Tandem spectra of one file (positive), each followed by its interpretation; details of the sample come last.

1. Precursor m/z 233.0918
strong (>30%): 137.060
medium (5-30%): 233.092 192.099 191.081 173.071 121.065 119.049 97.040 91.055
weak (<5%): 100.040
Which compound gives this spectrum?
Fragment formulas: 137.060 C8H9O2+, 121.065 C8H9O+, 91.055 C7H7+. Ion formula probably C12H13N2O3+. Estimated probability 0.77. tR 8.2 min.

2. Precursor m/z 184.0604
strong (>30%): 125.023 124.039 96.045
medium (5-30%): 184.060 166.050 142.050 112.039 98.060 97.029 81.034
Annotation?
Fragment formulas: 125.023 C6H5O3+, 124.039 C6H6NO2+. Composition C8H10NO4+; not identified further. Estimated probability 1.00. tR 7.8 min.

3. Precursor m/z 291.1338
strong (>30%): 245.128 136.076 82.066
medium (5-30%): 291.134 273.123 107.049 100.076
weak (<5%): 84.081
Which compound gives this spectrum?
Assigned ions: 273.123 C15H17N2O3+, 245.128 C14H17N2O2+, 136.076 C8H10NO+, 107.049 C7H7O+, 100.076 C5H10NO+, 82.066 C5H8N+. Ion C15H19N2O4+, likely [M+H]+ of C15H18N2O4; structure open. Class: Carboxylic acids and derivatives. Estimated probability 0.98. tR 8.0 min.

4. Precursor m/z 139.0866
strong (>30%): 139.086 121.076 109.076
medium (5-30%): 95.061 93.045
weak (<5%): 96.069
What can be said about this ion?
Main product ions: 121.076 C7H9N2+, 109.076 C6H9N2+, 95.061 C5H7N2+, 93.045 C5H5N2+. Ion C7H11N2O+, likely [M+H]+ of C7H10N2O; structure open. Estimated probability 0.92. tR 7.4 min.
Candidates for C7H10N2O [M+H]+, with the chance of each: 2-(3-methylpyrazin-2-yl)ethanol, Cc1nccnc1CCO 0.30 | 2-(6-methylpyrazin-2-yl)ethanol, Cc1cncc(CCO)n1 0.21 | 2-(5-methylpyrazin-2-yl)ethanol, Cc1cnc(CCO)cn1 0.05 | 3-(2-methyl-1H-imidazol-5-yl)prop-2-en-1-ol, Cc1ncc(C=CCO)[nH]1 0.03 | none of these 0.41

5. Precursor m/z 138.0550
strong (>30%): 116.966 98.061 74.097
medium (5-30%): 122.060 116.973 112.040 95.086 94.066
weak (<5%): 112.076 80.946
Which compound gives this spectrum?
Fragments: 112.040 C5H6NO2+, 94.066 C6H8N+. Composition C7H8NO2+; not identified further. Estimated probability 0.94. tR 7.1 min.

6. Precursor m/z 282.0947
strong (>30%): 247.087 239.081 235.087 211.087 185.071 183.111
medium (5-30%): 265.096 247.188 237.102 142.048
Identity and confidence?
No annotation. tR 8.0 min.

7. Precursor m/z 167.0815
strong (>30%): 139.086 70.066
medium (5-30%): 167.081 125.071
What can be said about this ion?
Fragment formulas: 139.086 C7H11N2O+, 125.071 C6H9N2O+, 70.066 C4H8N+. Composition C8H11N2O2+; not identified further. Estimated probability 0.99. tR 7.3 min.
Candidates for C8H10N2O2 [M+H]+, with the chance of each: C=C1NC(=O)C2CCCN2C1=O 0.29 | none of these 0.71

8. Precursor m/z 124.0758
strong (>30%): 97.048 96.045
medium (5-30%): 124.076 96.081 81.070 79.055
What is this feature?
Peaks explained: 96.045 C5H6NO+, 81.070 C6H9+, 79.055 C6H7+. Composition C7H10NO+; not identified further. Estimated probability 0.98. tR 7.2 min.

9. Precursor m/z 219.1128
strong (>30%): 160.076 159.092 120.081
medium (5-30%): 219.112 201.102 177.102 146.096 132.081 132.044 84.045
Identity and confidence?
Assigned ions: 201.102 C12H13N2O+, 177.102 C10H13N2O+, 160.076 C10H10NO+, 159.092 C10H11N2+, 132.081 C9H10N+, 120.081 C8H10N+. Composition C12H15N2O2+; not identified further. Estimated probability 1.00. tR 8.3 min.

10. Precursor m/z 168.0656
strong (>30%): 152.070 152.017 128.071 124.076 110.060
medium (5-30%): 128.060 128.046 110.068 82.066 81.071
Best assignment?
Fragments: 124.076 C7H10NO+, 110.060 C6H8NO+, 82.066 C5H8N+, 81.071 C6H9+. Ion C8H10NO3+, likely [M+H]+ of C8H9NO3; structure open. Estimated probability 0.93. tR 7.6 min.

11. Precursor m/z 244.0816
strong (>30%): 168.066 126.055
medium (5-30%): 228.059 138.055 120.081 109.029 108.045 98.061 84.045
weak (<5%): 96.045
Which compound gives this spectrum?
Fragments: 168.066 C8H10NO3+, 138.055 C7H8NO2+, 126.055 C6H8NO2+, 108.045 C6H6NO+, 98.061 C5H8NO+, 84.045 C4H6NO+. Composition C10H14NO6+; not identified further. Estimated probability 0.99. tR 8.1 min.
Candidates for C10H17NO8 [M+H-2H2O]+, with the chance of each: CC(=O)NC1C(O)OC(COC(=O)CO)C(O)C1O 0.16 | CC(=O)N(C(=O)CO)C1C(O)OC(CO)C(O)C1O (in silico) 0.07 | none of these 0.77

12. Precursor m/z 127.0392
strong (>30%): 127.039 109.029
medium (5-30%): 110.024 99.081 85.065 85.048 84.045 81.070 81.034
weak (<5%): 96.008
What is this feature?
Main product ions: 109.029 C6H5O2+, 81.034 C5H5O+. Composition C6H7O3+; not identified further. Estimated probability 1.00. tR 7.2 min.

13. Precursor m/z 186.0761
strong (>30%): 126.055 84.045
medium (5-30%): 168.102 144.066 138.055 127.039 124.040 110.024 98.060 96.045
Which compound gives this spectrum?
Main product ions: 126.055 C6H8NO2+, 84.045 C4H6NO+. Composition C8H12NO4+; not identified further. Estimated probability 1.00. tR 7.3 min.

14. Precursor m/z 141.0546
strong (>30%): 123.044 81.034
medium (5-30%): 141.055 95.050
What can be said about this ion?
Fragments: 123.044 C7H7O2+, 95.050 C6H7O+, 81.034 C5H5O+. Ion C7H9O3+, likely [M+H]+ of C7H8O3; structure open. Estimated probability 0.92. tR 7.7 min.
Candidates for C7H8O3 [M+H]+, with the chance of each: 2-(2-oxopropyl)-2H-furan-5-one, CC(=O)CC1C=CC(=O)O1 0.07 | 4-(2-oxopropyl)-2H-furan-5-one, CC(=O)CC1=CCOC1=O 0.05 | 1-acetyl-3-oxabicyclo[3.1.0]hexan-2-one, CC(=O)C12CC1COC2=O 0.04 | 5-acetyl-5-methylfuran-2-one, CC(=O)C1(C)C=CC(=O)O1 0.03 | 4-acetyl-2,3-dihydropyran-6-one, CC(=O)C1=CC(=O)OCC1 0.03 | none of these 0.78

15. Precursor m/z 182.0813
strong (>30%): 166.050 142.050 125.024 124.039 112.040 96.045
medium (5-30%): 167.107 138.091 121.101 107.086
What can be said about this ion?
Assigned ions: 166.050 C8H8NO3+, 142.050 C6H8NO3+, 125.024 C6H5O3+, 124.039 C6H6NO2+, 112.040 C5H6NO2+, 96.045 C5H6NO+. Composition C9H12NO3+; not identified further. Estimated probability 0.96. tR 8.2 min.

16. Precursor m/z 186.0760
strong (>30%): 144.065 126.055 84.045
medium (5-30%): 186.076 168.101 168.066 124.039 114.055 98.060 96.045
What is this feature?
Main product ions: 168.066 C8H10NO3+, 144.065 C6H10NO3+, 126.055 C6H8NO2+, 124.039 C6H6NO2+, 98.060 C5H8NO+, 84.045 C4H6NO+. Composition C8H12NO4+; not identified further. Estimated probability 1.00. tR 7.7 min.

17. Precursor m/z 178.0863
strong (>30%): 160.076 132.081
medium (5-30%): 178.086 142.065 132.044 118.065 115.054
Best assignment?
Main product ions: 160.076 C10H10NO+, 132.081 C9H10N+, 132.044 C8H6NO+. Composition C10H12NO2+; not identified further. Estimated probability 1.00. tR 8.3 min.

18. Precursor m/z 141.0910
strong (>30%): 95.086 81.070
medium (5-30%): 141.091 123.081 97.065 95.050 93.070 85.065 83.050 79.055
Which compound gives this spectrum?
Fragments: 123.081 C8H11O+, 95.086 C7H11+, 81.070 C6H9+. Composition C8H13O2+; not identified further. Estimated probability 1.00. tR 9.0 min.
Candidates, with the chance of each: 3-(oxan-2-yl)propanoic acid, O=C(O)CCC1CCCCO1 as [M+H-H2O]+ 0.11 | Dimedone, CC1(C)CC(=O)CC(=O)C1 as [M+H]+ 0.10 | 5-(1-hydroxy-2-methylpropyl)oxolan-2-one, CC(C)C(O)C1CCC(=O)O1 as [M+H-H2O]+ 0.06 | none of these 0.73

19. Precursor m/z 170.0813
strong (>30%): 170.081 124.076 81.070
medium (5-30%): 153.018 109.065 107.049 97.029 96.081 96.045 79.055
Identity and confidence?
Main product ions: 124.076 C7H10NO+, 81.070 C6H9+. Composition C8H12NO3+; not identified further. Estimated probability 0.98. tR 8.1 min.

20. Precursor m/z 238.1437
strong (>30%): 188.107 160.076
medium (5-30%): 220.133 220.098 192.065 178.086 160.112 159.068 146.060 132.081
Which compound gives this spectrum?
Fragment formulas: 188.107 C12H14NO+, 160.076 C10H10NO+. Ion C13H20NO3+, likely [M+H]+ of C13H19NO3; structure open. Estimated probability 0.95. tR 8.4 min.

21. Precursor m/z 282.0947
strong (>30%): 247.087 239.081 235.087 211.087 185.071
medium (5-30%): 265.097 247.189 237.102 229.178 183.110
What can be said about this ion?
Unknown. tR 8.0 min.

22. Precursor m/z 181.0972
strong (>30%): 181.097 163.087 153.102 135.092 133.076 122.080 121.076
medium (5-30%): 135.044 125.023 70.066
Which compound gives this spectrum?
Composition C9H13N2O2+; not identified further. Estimated probability 0.99. tR 7.9 min.

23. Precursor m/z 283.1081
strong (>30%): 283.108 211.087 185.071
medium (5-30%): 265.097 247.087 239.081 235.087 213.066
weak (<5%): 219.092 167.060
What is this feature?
Peaks explained: 239.081 C14H11N2O2+, 211.087 C13H11N2O+, 185.071 C11H9N2O+. Composition C16H15N2O3+; not identified further. Estimated probability 1.00. tR 8.1 min.

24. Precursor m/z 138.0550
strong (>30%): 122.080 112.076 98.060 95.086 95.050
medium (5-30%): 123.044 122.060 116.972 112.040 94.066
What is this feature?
Peaks explained: 112.040 C5H6NO2+, 95.050 C6H7O+, 94.066 C6H8N+. Composition C7H8NO2+; not identified further. Estimated probability 0.96. tR 7.7 min.

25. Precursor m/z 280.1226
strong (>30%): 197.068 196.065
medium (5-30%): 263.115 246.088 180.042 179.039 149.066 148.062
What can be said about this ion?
Unassigned. tR 8.3 min.

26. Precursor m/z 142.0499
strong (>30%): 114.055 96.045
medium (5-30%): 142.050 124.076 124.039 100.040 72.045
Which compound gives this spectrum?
Fragments: 124.039 C6H6NO2+, 114.055 C5H8NO2+, 100.040 C4H6NO2+, 96.045 C5H6NO+, 72.045 C3H6NO+. Composition C6H8NO3+; not identified further. Estimated probability 0.98. tR 7.5 min.

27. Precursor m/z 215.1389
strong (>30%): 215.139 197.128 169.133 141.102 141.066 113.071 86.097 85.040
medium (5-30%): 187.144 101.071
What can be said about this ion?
Main product ions: 169.133 C9H17N2O+, 141.102 C7H13N2O+, 141.066 C6H9N2O2+, 86.097 C5H12N+. Composition C10H19N2O3+; not identified further. Estimated probability 1.00. tR 7.4 min.

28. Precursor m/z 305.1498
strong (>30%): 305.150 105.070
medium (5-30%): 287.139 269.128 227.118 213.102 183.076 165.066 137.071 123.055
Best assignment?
Assigned ions: 287.139 C16H19N2O3+, 227.118 C14H15N2O+, 213.102 C13H13N2O+, 165.066 C8H9N2O2+, 137.071 C7H9N2O+, 105.070 C8H9+. Ion C16H21N2O4+, likely [M+H]+ of C16H20N2O4; structure open. Estimated probability 0.95. tR 8.5 min.

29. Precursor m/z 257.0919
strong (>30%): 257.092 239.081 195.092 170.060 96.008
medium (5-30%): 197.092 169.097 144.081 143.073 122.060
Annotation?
Peaks explained: 239.081 C14H11N2O2+, 96.008 C4H2NO2+. Ion formula probably C14H13N2O3+. Estimated probability 0.80. tR 8.0 min.

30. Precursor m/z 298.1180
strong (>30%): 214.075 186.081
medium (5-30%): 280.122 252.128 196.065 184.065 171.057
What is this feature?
No confident match or formula. tR 8.3 min.

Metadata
Species: Streptomyces sp. 11-1-2
MS platform: Q Exactive
This injection: strain: 11-1-2; material: agar culture ethyl acetate extract; genotype: wild type; time: 14 days; medium: yeast extract-malt extract-starch agar
Dataset: Metabolomics of plant pathogen Streptomyces sp. 11-1-2
